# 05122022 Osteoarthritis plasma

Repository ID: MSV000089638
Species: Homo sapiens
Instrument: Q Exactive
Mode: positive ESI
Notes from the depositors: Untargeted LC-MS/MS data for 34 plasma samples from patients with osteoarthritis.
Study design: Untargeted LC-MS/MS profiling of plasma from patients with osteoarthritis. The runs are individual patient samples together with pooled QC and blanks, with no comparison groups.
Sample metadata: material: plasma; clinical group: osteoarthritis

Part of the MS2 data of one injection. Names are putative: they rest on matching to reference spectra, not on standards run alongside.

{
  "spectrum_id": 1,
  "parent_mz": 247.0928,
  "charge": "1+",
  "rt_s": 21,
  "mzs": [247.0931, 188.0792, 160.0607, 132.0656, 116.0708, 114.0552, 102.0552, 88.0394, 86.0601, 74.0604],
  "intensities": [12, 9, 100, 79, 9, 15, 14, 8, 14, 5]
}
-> Composition C9H15N2O6+; not identified further.
Ranked candidates: 0.17 O=C(O)CN(CO)CCN(CC(=O)O)CC(=O)O as [M+H-H2O]+ | 0.06 C=[N+](CCN(CC(=O)O)CC(=O)O)CC(=O)O as [M]+ | 0.77 none of these
Assigned peaks: 247.0931 C9H15N2O6+ (precursor) | 160.0607 C6H10NO4+ | 132.0656 C5H10NO3+ | 116.0708 C5H10NO2+ | 114.0552 C5H8NO2+ | 102.0552 C4H8NO2+ | 88.0394 C3H6NO2+ | 86.0601 C4H8NO+ | 74.0604 C3H8NO+

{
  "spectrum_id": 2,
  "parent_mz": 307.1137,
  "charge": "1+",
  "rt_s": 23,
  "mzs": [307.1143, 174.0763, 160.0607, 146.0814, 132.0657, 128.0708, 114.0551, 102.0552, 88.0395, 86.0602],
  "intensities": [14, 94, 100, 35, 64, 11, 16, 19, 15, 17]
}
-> C11H19N2O8+; most likely C11H18N2O8 as [M+H]+. No structure assigned. Likely class: Carboxylic acids and derivatives.
Ranked candidates for C11H18N2O8 [M+H]+: 0.14 CC(C(=O)O)N(CCN(CC(=O)O)CC(=O)O)CC(=O)O | 0.04 COC(=O)CN(CCN(CC(=O)O)CC(=O)O)CC(=O)O (in silico) | 0.03 CC(CN(CC(=O)O)CC(=O)O)N(CC(=O)O)CC(=O)O | 0.79 none of these
Assigned peaks: 307.1143 C11H19N2O8+ (precursor) | 174.0763 C7H12NO4+ | 160.0607 C6H10NO4+ | 146.0814 C6H12NO3+ | 132.0657 C5H10NO3+ | 128.0708 C6H10NO2+ | 114.0551 C5H8NO2+ | 102.0552 C4H8NO2+ | 88.0395 C3H6NO2+ | 86.0602 C4H8NO+

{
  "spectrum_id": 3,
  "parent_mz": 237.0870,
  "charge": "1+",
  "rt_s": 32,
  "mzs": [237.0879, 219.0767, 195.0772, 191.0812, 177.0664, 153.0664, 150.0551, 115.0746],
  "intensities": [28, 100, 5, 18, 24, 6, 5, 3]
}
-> C11H13N2O4+; most likely C11H12N2O4 as [M+H]+. No structure assigned.
Ranked candidates for C11H12N2O4 [M+H]+: 0.34 3,5-Diacetamidobenzoic acid, CC(=O)Nc1cc(NC(C)=O)cc(C(=O)O)c1 | 0.66 none of these
Assigned peaks: 237.0879 C11H13N2O4+ (precursor) | 219.0767 C11H11N2O3+ | 195.0772 C9H11N2O3+ | 191.0812 C10H11N2O2+ | 177.0664 C9H9N2O2+ | 153.0664 C7H9N2O2+ | 150.0551 C8H8NO2+

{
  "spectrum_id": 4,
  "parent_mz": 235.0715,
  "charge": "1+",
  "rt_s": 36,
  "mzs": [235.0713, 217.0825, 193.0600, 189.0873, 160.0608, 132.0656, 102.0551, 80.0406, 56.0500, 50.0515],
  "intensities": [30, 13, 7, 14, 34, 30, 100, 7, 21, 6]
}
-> Ion C11H11N2O4+; neutral C11H10N2O4, RDBE 8; structure open.
Assigned peaks: 235.0713 C11H11N2O4+ (precursor) | 56.0500 C3H6N+

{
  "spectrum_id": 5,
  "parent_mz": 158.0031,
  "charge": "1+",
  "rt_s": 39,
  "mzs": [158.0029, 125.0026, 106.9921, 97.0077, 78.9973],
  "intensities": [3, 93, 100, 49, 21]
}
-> No annotation.

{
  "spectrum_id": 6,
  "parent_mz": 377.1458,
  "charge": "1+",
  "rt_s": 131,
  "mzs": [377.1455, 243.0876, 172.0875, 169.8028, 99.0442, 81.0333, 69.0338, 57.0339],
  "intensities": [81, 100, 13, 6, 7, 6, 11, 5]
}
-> [M+H]+, C17H20N4O6, Cc1cc2nc3c(=O)[nH]c(=O)nc-3n(CC(O)C(O)C(O)CO)c2cc1C, Riboflavin [level 2]. Class: Organoheterocyclic compounds / Pteridines and derivatives.
Assigned peaks: 377.1455 C17H21N4O6+ (precursor) | 172.0875 C10H10N3+ | 99.0442 C5H7O2+ | 81.0333 C5H5O+ | 69.0338 C4H5O+ | 57.0339 C3H5O+

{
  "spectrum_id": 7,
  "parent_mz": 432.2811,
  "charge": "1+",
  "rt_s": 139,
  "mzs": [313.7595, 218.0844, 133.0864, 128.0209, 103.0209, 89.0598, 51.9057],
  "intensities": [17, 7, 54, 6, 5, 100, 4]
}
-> Composition C18H42NO10+; not identified further.
Assigned peaks: 133.0864 C6H13O3+ | 89.0598 C4H9O2+

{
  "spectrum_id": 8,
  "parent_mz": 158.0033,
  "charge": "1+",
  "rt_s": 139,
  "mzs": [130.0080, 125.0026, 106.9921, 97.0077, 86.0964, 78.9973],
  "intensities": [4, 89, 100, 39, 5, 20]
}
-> No confident match or formula.

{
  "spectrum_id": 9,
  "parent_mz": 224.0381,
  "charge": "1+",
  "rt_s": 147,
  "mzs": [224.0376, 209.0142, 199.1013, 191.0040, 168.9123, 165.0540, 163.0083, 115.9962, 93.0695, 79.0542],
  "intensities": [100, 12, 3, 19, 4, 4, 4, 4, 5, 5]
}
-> C10H10NO3S+; most likely C10H9NO3S as [M+H]+. No structure assigned.
Ranked candidates for C10H9NO3S [M+H]+: 0.15 COc1ccc2c(c1OC)C(=O)NC2=S (in silico) | 0.85 none of these
Assigned peaks: 224.0376 C10H10NO3S+ (precursor) | 209.0142 C9H7NO3S+• | 191.0040 C9H5NO2S+• | 165.0540 C9H9O3+ | 163.0083 C8H5NOS+• | 93.0695 C7H9+ | 79.0542 C6H7+

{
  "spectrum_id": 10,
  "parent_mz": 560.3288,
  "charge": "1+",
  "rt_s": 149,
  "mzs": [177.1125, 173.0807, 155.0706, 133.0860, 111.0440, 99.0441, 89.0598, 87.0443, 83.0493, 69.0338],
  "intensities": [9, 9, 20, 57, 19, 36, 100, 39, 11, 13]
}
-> C24H50NO13+; most likely C24H46O13 as [M+NH4]+. No structure assigned.
Assigned peaks: 177.1125 C8H17O4+ | 173.0807 C8H13O4+ | 155.0706 C8H11O3+ | 133.0860 C6H13O3+ | 111.0440 C6H7O2+ | 99.0441 C5H7O2+ | 89.0598 C4H9O2+ | 87.0443 C4H7O2+ | 83.0493 C5H7O+ | 69.0338 C4H5O+

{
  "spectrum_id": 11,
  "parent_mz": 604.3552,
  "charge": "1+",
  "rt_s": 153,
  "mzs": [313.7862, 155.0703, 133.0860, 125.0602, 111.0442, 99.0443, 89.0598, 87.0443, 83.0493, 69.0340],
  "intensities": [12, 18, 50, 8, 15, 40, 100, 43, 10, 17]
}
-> C26H54NO14+; most likely C26H50O14 as [M+NH4]+. No structure assigned.
Assigned peaks: 155.0703 C8H11O3+ | 133.0860 C6H13O3+ | 125.0602 C7H9O2+ | 111.0442 C6H7O2+ | 99.0443 C5H7O2+ | 89.0598 C4H9O2+ | 87.0443 C4H7O2+ | 83.0493 C5H7O+ | 69.0340 C4H5O+

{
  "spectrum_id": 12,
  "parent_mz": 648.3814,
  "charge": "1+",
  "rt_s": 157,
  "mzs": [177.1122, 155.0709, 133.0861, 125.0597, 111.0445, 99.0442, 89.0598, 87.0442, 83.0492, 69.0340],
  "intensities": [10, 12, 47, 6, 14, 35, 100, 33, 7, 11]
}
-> C28H58NO15+; most likely C28H54O15 as [M+NH4]+. No structure assigned.
Ranked candidates for C28H54O15 [M+NH4]+: 0.14 OCCOCCOCCOCCOCCOCCOC1COC2C(OCCOCCOCCOCCOCCO)COC12 (in silico) | 0.86 none of these
Assigned peaks: 177.1122 C8H17O4+ | 155.0709 C8H11O3+ | 133.0861 C6H13O3+ | 125.0597 C7H9O2+ | 111.0445 C6H7O2+ | 99.0442 C5H7O2+ | 89.0598 C4H9O2+ | 87.0442 C4H7O2+ | 83.0492 C5H7O+ | 69.0340 C4H5O+

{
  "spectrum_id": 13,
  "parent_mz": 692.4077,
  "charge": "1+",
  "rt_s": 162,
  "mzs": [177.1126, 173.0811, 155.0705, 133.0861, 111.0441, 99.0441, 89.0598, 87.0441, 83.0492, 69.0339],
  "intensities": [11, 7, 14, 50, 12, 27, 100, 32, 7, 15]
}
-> C30H62NO16+; most likely C30H58O16 as [M+NH4]+. No structure assigned.
Assigned peaks: 177.1126 C8H17O4+ | 173.0811 C8H13O4+ | 155.0705 C8H11O3+ | 133.0861 C6H13O3+ | 111.0441 C6H7O2+ | 99.0441 C5H7O2+ | 89.0598 C4H9O2+ | 87.0441 C4H7O2+ | 83.0492 C5H7O+ | 69.0339 C4H5O+

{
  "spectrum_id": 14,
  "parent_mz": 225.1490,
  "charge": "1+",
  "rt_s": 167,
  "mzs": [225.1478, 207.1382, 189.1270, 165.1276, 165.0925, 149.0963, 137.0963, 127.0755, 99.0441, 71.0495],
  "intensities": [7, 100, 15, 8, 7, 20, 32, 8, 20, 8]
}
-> C13H21O3+; most likely C13H20O3 as [M+H]+. No structure assigned.
Assigned peaks: 225.1478 C13H21O3+ (precursor) | 207.1382 C13H19O2+ | 189.1270 C13H17O+ | 165.1276 C11H17O+ | 149.0963 C10H13O+ | 137.0963 C9H13O+ | 127.0755 C7H11O2+ | 99.0441 C5H7O2+ | 71.0495 C4H7O+

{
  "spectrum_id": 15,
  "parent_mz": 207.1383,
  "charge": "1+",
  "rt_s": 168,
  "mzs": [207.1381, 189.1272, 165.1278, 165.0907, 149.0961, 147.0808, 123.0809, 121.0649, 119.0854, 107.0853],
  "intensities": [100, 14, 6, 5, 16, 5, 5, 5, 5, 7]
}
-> Composition C13H19O2+; not identified further.
Assigned peaks: 207.1381 C13H19O2+ (precursor) | 189.1272 C13H17O+ | 165.1278 C11H17O+ | 165.0907 C10H13O2+ | 149.0961 C10H13O+ | 147.0808 C10H11O+ | 123.0809 C8H11O+ | 121.0649 C8H9O+ | 119.0854 C9H11+ | 107.0853 C8H11+

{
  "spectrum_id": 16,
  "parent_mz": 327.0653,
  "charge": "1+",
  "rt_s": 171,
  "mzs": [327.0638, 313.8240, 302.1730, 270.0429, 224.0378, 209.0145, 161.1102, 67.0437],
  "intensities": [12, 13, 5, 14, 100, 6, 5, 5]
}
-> C13H15N2O6S+; most likely C13H14N2O6S as [M+H]+. No structure assigned.
Assigned peaks: 327.0638 C13H15N2O6S+ (precursor) | 270.0429 C11H12NO5S+ | 224.0378 C10H10NO3S+

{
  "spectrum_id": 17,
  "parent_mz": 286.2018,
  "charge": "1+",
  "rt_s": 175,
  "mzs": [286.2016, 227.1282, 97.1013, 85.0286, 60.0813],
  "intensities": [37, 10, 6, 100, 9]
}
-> Composition C15H28NO4+; not identified further. Likely class: Fatty Acyls.
Assigned peaks: 286.2016 C15H28NO4+ (precursor) | 227.1282 C12H19O4+ | 97.1013 C7H13+ | 85.0286 C4H5O2+ | 60.0813 C3H10N+

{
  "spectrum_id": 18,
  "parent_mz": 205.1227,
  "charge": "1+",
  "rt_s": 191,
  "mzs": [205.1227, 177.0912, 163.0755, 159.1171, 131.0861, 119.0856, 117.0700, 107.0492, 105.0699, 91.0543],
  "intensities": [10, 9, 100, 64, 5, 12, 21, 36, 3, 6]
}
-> Composition C13H17O2+; not identified further. Likely class: Phenylpropanoic acids.
Assigned peaks: 205.1227 C13H17O2+ (precursor) | 177.0912 C11H13O2+ | 163.0755 C10H11O2+ | 159.1171 C12H15+ | 131.0861 C10H11+ | 119.0856 C9H11+ | 117.0700 C9H9+ | 107.0492 C7H7O+ | 91.0543 C7H7+

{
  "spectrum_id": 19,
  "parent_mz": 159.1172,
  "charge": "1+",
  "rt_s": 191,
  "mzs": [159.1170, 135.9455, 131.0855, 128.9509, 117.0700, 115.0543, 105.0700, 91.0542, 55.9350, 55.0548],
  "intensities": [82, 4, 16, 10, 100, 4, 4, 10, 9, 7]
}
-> Composition C12H15+; not identified further. May be an in-source fragment.
Assigned peaks: 159.1170 C12H15+ (precursor) | 131.0855 C10H11+ | 117.0700 C9H9+ | 115.0543 C9H7+ | 91.0542 C7H7+ | 55.0548 C4H7+

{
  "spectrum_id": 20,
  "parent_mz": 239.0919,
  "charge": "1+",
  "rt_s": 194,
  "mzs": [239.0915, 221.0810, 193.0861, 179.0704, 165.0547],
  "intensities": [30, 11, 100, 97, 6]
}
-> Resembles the [M+H-H2O]+ spectrum of 3-hydroxy-4,6-nonadienoic acid (CCC=CC=CC(O)CC(=O)O, m/z 153.0910); the precursor differs by +C3H2O3. That gives C12H15O5+. The link is tentative.
Assigned peaks: 239.0915 C12H15O5+ (precursor) | 221.0810 C12H13O4+ | 193.0861 C11H13O3+ | 179.0704 C10H11O3+ | 165.0547 C9H9O3+

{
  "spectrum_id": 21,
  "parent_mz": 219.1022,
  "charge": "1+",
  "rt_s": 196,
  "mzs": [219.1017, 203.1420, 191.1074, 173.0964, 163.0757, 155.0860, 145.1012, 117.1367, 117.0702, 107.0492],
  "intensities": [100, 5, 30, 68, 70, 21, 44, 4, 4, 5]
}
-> Composition C13H15O3+; not identified further.
Ranked candidates for C13H16O4 [M+H-H2O]+: 0.30 Ibuprofen carboxy acid, CC(Cc1ccc(C(C)C(=O)O)cc1)C(=O)O | 0.70 none of these
Assigned peaks: 219.1017 C13H15O3+ (precursor) | 191.1074 C12H15O2+ | 173.0964 C12H13O+ | 163.0757 C10H11O2+ | 155.0860 C12H11+ | 145.1012 C11H13+ | 117.0702 C9H9+ | 107.0492 C7H7O+

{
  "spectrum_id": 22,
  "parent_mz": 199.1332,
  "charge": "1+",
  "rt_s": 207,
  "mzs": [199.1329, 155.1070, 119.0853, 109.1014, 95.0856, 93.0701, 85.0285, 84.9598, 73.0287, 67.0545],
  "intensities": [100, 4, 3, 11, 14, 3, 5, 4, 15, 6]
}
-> Composition C11H19O3+; not identified further.
Assigned peaks: 199.1329 C11H19O3+ (precursor) | 155.1070 C9H15O2+ | 119.0853 C9H11+ | 109.1014 C8H13+ | 95.0856 C7H11+ | 93.0701 C7H9+ | 85.0285 C4H5O2+ | 73.0287 C3H5O2+ | 67.0545 C5H7+

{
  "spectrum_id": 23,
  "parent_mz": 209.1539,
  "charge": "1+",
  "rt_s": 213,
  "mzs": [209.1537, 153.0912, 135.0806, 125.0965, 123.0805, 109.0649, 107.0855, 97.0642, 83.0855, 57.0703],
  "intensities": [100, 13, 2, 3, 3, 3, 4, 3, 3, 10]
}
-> C13H21O2+; most likely C13H20O2 as [M+H]+. No structure assigned.
Assigned peaks: 209.1537 C13H21O2+ (precursor) | 153.0912 C9H13O2+ | 135.0806 C9H11O+ | 125.0965 C8H13O+ | 123.0805 C8H11O+ | 109.0649 C7H9O+ | 107.0855 C8H11+ | 97.0642 C6H9O+ | 83.0855 C6H11+ | 57.0703 C4H9+

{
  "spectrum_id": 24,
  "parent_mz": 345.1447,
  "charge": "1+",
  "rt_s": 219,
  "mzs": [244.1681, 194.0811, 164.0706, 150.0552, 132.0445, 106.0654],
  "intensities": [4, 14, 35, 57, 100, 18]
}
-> C18H21N2O5+; most likely C18H20N2O5 as [M+H]+. No structure assigned. Likely class: Benzene and substituted derivatives.
Ranked candidates for C18H20N2O5 [M+H]+: 0.19 COC(=O)Nc1ccc(Cc2ccc(NC(=O)OCCO)cc2)cc1 (in silico) | 0.81 none of these
Assigned peaks: 194.0811 C10H12NO3+ | 164.0706 C9H10NO2+ | 150.0552 C8H8NO2+ | 132.0445 C8H6NO+ | 106.0654 C7H8N+

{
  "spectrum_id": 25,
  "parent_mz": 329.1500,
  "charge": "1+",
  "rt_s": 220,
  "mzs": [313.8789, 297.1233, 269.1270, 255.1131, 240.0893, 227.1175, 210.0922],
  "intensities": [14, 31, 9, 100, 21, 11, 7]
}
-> C18H21N2O4+; most likely C18H20N2O4 as [M+H]+. No structure assigned.
Assigned peaks: 297.1233 C17H17N2O3+ | 255.1131 C15H15N2O2+ | 240.0893 C14H12N2O2+• | 227.1175 C14H15N2O+ | 210.0922 C14H12NO+

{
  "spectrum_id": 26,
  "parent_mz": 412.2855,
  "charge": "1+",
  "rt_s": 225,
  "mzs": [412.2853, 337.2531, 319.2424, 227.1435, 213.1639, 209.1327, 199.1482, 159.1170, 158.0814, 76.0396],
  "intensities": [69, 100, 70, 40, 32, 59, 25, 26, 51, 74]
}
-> Composition C26H38NO3+; not identified further. Likely class: Steroids and steroid derivatives.
Assigned peaks: 412.2853 C26H38NO3+ (precursor) | 337.2531 C24H33O+ | 319.2424 C24H31+ | 227.1435 C16H19O+ | 213.1639 C16H21+ | 209.1327 C16H17+ | 199.1482 C15H19+ | 159.1170 C12H15+ | 158.0814 C7H12NO3+ | 76.0396 C2H6NO2+

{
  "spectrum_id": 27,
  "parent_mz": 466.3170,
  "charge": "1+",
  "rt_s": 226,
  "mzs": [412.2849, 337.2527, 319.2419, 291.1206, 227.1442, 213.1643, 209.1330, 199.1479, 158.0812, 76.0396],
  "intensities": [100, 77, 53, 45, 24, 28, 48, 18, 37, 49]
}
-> Putatively glycocholic acid (C26H43NO6, [M+H]+): CC(CCC(=O)NCC(=O)O)C1CCC2C3C(O)CC4CC(O)CCC4(C)C3CC(O)C12C. Compound class: Lipids and lipid-like molecules / Steroids and steroid derivatives.
Assigned peaks: 412.2849 C26H38NO3+ | 337.2527 C24H33O+ | 319.2419 C24H31+ | 227.1442 C16H19O+ | 213.1643 C16H21+ | 209.1330 C16H17+ | 199.1479 C15H19+ | 158.0812 C7H12NO3+ (*C(C)CCC(=O)NCC(=O)O) | 76.0396 C2H6NO2+

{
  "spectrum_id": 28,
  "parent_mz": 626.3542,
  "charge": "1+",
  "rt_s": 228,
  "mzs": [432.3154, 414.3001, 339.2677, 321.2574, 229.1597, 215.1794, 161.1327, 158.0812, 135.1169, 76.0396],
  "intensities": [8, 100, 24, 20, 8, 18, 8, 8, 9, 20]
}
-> C32H52NO11+; most likely C32H51NO11 as [M+H]+. No structure assigned. Likely class: Steroids and steroid derivatives.
Ranked candidates for C32H51NO11 [M+H]+: 0.17 Glycochenodeoxycholic acid 3-glucuronide, CC(CCC(=O)NCC(=O)O)C1CCC2C3C(O)CC4CC(OC5OC(C(=O)O)C(O)C(O)C5O)CCC4(C)C3CCC12C | 0.12 CC(CCC(=O)NCC(=O)O)C1CCC2C3CCC4CC(OC5OC(C(=O)O)C(O)C(O)C5O)CCC4(C)C3CC(O)C12C (in silico) | 0.71 none of these
Assigned peaks: 414.3001 C26H40NO3+ | 339.2677 C24H35O+ | 321.2574 C24H33+ | 229.1597 C16H21O+ | 215.1794 C16H23+ | 161.1327 C12H17+ | 158.0812 C7H12NO3+ | 135.1169 C10H15+ | 76.0396 C2H6NO2+

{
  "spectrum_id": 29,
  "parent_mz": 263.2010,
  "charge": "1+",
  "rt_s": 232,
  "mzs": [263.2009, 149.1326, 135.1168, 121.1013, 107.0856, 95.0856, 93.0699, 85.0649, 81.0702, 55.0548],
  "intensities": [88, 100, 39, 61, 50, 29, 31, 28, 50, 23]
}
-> Composition C17H27O2+; not identified further.
Assigned peaks: 263.2009 C17H27O2+ (precursor) | 149.1326 C11H17+ | 135.1168 C10H15+ | 121.1013 C9H13+ | 107.0856 C8H11+ | 95.0856 C7H11+ | 93.0699 C7H9+ | 85.0649 C5H9O+ | 81.0702 C6H9+ | 55.0548 C4H7+

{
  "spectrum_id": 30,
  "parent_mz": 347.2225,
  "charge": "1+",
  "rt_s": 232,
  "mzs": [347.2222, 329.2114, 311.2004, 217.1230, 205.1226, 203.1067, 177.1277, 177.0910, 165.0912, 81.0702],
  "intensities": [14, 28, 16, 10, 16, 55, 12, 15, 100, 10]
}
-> C21H31O4+; most likely C21H30O4 as [M+H]+. No structure assigned.
Ranked candidates for C21H30O4 [M+H]+: 0.13 Cc1c(C)c2c(c(C)c1O)C=CC(C)(CCCC(C)CCC(=O)O)O2 (in silico) | 0.87 none of these
Assigned peaks: 347.2222 C21H31O4+ (precursor) | 329.2114 C21H29O3+ | 311.2004 C21H27O2+ | 217.1230 C14H17O2+ | 205.1226 C13H17O2+ | 203.1067 C13H15O2+ | 177.1277 C12H17O+ | 177.0910 C11H13O2+ | 165.0912 C10H13O2+ | 81.0702 C6H9+

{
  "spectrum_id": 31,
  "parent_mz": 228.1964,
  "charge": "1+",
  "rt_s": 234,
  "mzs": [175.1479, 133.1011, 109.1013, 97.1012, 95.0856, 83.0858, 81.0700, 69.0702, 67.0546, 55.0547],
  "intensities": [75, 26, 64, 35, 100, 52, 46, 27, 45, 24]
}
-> Composition C13H26NO2+; not identified further.
Assigned peaks: 175.1479 C13H19+ | 133.1011 C10H13+ | 109.1013 C8H13+ | 97.1012 C7H13+ | 95.0856 C7H11+ | 83.0858 C6H11+ | 81.0700 C6H9+ | 69.0702 C5H9+ | 67.0546 C5H7+ | 55.0547 C4H7+

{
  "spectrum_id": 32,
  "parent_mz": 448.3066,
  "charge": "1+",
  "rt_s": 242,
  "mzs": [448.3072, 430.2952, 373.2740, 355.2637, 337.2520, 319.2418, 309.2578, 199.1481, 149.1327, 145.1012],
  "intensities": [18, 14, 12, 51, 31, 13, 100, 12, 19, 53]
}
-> Composition C26H42NO5+; not identified further. Likely class: Steroids and steroid derivatives.
Assigned peaks: 448.3072 C26H42NO5+ (precursor) | 430.2952 C26H40NO4+ | 373.2740 C24H37O3+ | 355.2637 C24H35O2+ | 337.2520 C24H33O+ | 319.2418 C24H31+ | 309.2578 C23H33+ | 199.1481 C15H19+ | 149.1327 C11H17+ | 145.1012 C11H13+

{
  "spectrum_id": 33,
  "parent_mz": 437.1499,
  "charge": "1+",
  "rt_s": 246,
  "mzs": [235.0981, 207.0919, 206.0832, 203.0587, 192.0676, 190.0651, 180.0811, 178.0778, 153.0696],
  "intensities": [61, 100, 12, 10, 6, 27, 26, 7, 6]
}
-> Losartan carboxylic acid, C22H21ClN6O2, [M+H]+, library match (level 2). SMILES CCCCc1nc(Cl)c(C(=O)O)n1Cc1ccc(-c2ccccc2-c2nn[nH]n2)cc1.
Assigned peaks: 235.0981 C14H11N4+ (*Cc1ccc(-c2ccccc2-c2nn[nH]n2)cc1) | 207.0919 C14H11N2+ | 206.0832 C14H10N2+• | 203.0587 C8H12ClN2O2+ (*n1c(CCCC)nc(Cl)c1C(=O)O) | 190.0651 C14H8N+ | 180.0811 C13H10N+ | 153.0696 C12H9+

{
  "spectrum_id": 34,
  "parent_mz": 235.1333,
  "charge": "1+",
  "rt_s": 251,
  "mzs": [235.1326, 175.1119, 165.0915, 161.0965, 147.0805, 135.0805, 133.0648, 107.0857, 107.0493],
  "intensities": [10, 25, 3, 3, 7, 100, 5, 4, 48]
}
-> Composition C14H19O3+; not identified further.
Assigned peaks: 235.1326 C14H19O3+ (precursor) | 175.1119 C12H15O+ | 147.0805 C10H11O+ | 135.0805 C9H11O+ | 133.0648 C9H9O+ | 107.0857 C8H11+ | 107.0493 C7H7O+

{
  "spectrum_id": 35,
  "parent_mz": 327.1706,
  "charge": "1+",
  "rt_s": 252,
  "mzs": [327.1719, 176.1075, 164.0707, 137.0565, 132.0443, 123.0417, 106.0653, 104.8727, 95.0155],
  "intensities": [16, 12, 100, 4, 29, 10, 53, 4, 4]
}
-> C19H23N2O3+; most likely C19H22N2O3 as [M+H]+. No structure assigned. Likely class: Benzene and substituted derivatives.
Ranked candidates for C19H22N2O3 [M+H]+: 0.44 COC(=O)Nc1ccc(Cc2ccc(NC(=O)C(C)C)cc2)cc1 | 0.56 none of these
Assigned peaks: 327.1719 C19H23N2O3+ (precursor) | 176.1075 C11H14NO+ | 164.0707 C9H10NO2+ | 132.0443 C8H6NO+ | 106.0653 C7H8N+

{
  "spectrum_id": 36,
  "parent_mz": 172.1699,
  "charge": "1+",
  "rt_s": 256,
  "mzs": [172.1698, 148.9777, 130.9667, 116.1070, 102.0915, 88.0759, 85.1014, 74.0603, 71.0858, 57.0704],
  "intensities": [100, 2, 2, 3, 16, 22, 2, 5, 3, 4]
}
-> C10H22NO+; most likely C10H21NO as [M+H]+. No structure assigned.
Ranked candidates for C10H21NO [M+H]+: 0.49 Decanamide, CCCCCCCCCC(N)=O | 0.51 none of these
Assigned peaks: 172.1698 C10H22NO+ (precursor) | 116.1070 C6H14NO+ | 102.0915 C5H12NO+ | 88.0759 C4H10NO+ | 85.1014 C6H13+ | 74.0603 C3H8NO+ | 71.0858 C5H11+ | 57.0704 C4H9+

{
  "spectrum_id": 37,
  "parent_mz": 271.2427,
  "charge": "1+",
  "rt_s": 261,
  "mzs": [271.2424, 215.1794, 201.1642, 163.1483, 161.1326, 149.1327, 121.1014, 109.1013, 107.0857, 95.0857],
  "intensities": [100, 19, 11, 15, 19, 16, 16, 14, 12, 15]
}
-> Composition C20H31+; not identified further.
Assigned peaks: 271.2424 C20H31+ (precursor) | 215.1794 C16H23+ | 201.1642 C15H21+ | 163.1483 C12H19+ | 161.1326 C12H17+ | 149.1327 C11H17+ | 121.1014 C9H13+ | 109.1013 C8H13+ | 107.0857 C8H11+ | 95.0857 C7H11+

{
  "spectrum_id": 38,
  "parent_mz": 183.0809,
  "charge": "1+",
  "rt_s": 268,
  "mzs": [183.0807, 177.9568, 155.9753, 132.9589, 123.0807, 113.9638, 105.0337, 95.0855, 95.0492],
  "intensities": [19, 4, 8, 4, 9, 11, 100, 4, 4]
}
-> Benzophenone, O=C(c1ccccc1)c1ccccc1; C13H10O, [M+H]+. No standard was run.
Ranked candidates for C13H10O [M+H]+: 0.92 Benzophenone, O=C(c1ccccc1)c1ccccc1 | 0.08 none of these
Assigned peaks: 183.0807 C13H11O+ (precursor) | 105.0337 C7H5O+ benzoyl
